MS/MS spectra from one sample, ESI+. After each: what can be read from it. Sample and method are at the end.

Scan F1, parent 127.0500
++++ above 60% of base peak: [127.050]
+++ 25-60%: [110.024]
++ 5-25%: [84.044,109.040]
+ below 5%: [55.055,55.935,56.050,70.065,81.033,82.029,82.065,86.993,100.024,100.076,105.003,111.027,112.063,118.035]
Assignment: Tentative: Thymine (C5H6N2O2, [M+H]+), Cc1cnc(O)nc1O, or a close isomer. Belongs to Organoheterocyclic compounds / Diazines. It comes off at 25 s.
Peaks: 127.050 precursor; 110.024 C5H4NO2+ loss of NH3; 109.040 C5H5N2O+ loss of H2O; 84.044 C4H6NO+ loss of HNCO; 82.029 C4H4NO+ loss of CH3NO; 56.050 C3H6N+ loss of C2HNO2

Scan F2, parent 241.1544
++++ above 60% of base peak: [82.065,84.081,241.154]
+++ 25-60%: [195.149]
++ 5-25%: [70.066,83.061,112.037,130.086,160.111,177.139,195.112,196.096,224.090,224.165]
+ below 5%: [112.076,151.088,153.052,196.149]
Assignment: Likely formula C12H20N2O3 ([M+H]+, ion C12H21N2O3+). Class: Carboxylic acids and derivatives. (p = 0.83). It comes off at 31 s.
Peaks: 241.154 precursor; 196.096 C10H14NO3+ loss of C2H7N; 195.149 C11H19N2O+ loss of CH2O2; 195.112 C10H15N2O2+ loss of C2H6O; 177.139 C11H17N2+ loss of CH2O2 + H2O; 130.086 C6H12NO2+; 112.076 C6H10NO+; 84.081 C5H10N+; 83.061 C4H7N2+; 82.065 C5H8N+; 70.066 C4H8N+
Structure candidates for C12H20N2O3 [M+H]+, most likely first: 13% CCC(C)C(NC(=O)C1CCC=CN1)C(=O)O (in silico); 3% CCC(C)C(NC(=O)C1NC=CC1C)C(=O)O (in silico); 84% not listed

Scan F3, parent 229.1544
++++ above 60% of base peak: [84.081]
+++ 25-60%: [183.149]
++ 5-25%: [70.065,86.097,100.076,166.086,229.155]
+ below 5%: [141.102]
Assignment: Likely formula C11H20N2O3 ([M+H]+, ion C11H21N2O3+). Class: Carboxylic acids and derivatives. (p = 0.95). It comes off at 35 s.
Peaks: 229.155 precursor; 183.149 C10H19N2O+ loss of CH2O2; 166.086 C9H12NO2+ loss of C2H9NO; 141.102 C7H13N2O+ loss of C4H8O2; 100.076 C5H10NO+; 86.097 C5H12N+; 84.081 C5H10N+; 70.065 C4H8N+

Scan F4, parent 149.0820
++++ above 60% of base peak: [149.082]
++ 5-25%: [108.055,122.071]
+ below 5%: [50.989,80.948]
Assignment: Composition C7H9N4+; not identified further. (p = 0.99). It comes off at 557 s.
Peaks: 149.082 precursor; 122.071 C6H8N3+ loss of HCN; 108.055 C5H6N3+ loss of C2H3N

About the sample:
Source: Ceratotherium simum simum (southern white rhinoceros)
Mass spectrometer: Q Exactive
Latitude and longitude as deposited: 32.88 N, 117.23 W
Sex: female
Health: healthy
Extract: methanol-water (1:1)
Material: feces
Setting: zoo
Method: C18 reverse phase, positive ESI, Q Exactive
Dataset: SD Zoo - Rhino fecal samples 2019
